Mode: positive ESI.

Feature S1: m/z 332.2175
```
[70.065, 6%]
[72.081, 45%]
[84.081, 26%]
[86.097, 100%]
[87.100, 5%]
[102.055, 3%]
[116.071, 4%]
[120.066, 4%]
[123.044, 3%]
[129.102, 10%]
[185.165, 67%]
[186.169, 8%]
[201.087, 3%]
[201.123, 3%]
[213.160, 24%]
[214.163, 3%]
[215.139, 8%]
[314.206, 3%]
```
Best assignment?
Likely formula C15H29N3O5 ([M+H]+, ion C15H30N3O5+). (p = 0.98). Observed at 43 s.
Structure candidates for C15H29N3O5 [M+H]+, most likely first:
  Leu-Val-Thr, CC(C)CC(N)C(=O)NC(C(=O)NC(C(=O)O)C(C)O)C(C)C: 0.09
  Ile-Val-Thr, CCC(C)C(N)C(=O)NC(C(=O)NC(C(=O)O)C(C)O)C(C)C: 0.03
  other: 0.88
Peaks:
  m/z 215.139 C10H19N2O3+
  m/z 213.160 C11H21N2O2+
  m/z 185.165 C10H21N2O+
  m/z 129.102 C6H13N2O+
  m/z 116.071 C5H10NO2+
  m/z 86.097 C5H12N+
  m/z 84.081 C5H10N+
  m/z 72.081 C4H10N+
  m/z 70.065 C4H8N+

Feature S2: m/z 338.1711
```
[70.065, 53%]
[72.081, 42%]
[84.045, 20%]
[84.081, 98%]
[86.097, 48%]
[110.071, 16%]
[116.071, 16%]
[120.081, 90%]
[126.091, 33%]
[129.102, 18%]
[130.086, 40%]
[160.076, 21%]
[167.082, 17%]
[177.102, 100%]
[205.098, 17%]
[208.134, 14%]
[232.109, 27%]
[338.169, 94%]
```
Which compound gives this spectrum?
Likely formula C16H23N3O5 ([M+H]+, ion C16H24N3O5+). (p = 0.76). Observed at 46 s.
Peaks:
  m/z 338.169 C16H24N3O5+ precursor
  m/z 208.134 C12H18NO2+
  m/z 205.098 C11H13N2O2+
  m/z 177.102 C10H13N2O+
  m/z 167.082 C8H11N2O2+
  m/z 160.076 C10H10NO+
  m/z 130.086 C6H12NO2+
  m/z 129.102 C6H13N2O+
  m/z 126.091 C7H12NO+
  m/z 120.081 C8H10N+
  m/z 116.071 C5H10NO2+
  m/z 110.071 C5H8N3+
  m/z 86.097 C5H12N+
  m/z 84.081 C5H10N+
  m/z 84.045 C4H6NO+
  m/z 72.081 C4H10N+
  m/z 70.065 C4H8N+

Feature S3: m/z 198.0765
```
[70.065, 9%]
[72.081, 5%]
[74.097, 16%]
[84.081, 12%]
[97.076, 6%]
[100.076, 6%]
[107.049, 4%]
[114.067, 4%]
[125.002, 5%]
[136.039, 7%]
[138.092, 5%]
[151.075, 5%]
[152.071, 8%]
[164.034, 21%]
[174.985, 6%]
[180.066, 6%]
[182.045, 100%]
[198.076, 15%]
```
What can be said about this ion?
Composition C9H12NO4+; not identified further. (p = 1.00). Observed at 46 s.
Peaks:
  m/z 198.076 C9H12NO4+ precursor
  m/z 182.045 C8H8NO4+ (loss of CH4)
  m/z 180.066 C9H10NO3+ (loss of H2O)
  m/z 164.034 C8H6NO3+ (loss of CH6O)
  m/z 152.071 C8H10NO2+ (loss of CH2O2)
  m/z 136.039 C7H6NO2+ (loss of C2H6O2)
  m/z 107.049 C7H7O+ (loss of C2H5NO3)
  m/z 100.076 C5H10NO+ (loss of C4H2O3)
  m/z 84.081 C5H10N+
  m/z 70.065 C4H8N+

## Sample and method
Organism: Mus musculus
Acquired on: Q Exactive
Preparation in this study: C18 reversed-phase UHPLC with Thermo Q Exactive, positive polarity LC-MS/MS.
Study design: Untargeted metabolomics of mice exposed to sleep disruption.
Sample metadata: strain: C57BL/6N; method: C18 reversed-phase UHPLC, positive mode, Q Exactive; treatment: sleep disruption (group not specified)
Study: ONR MouseStudy
MassIVE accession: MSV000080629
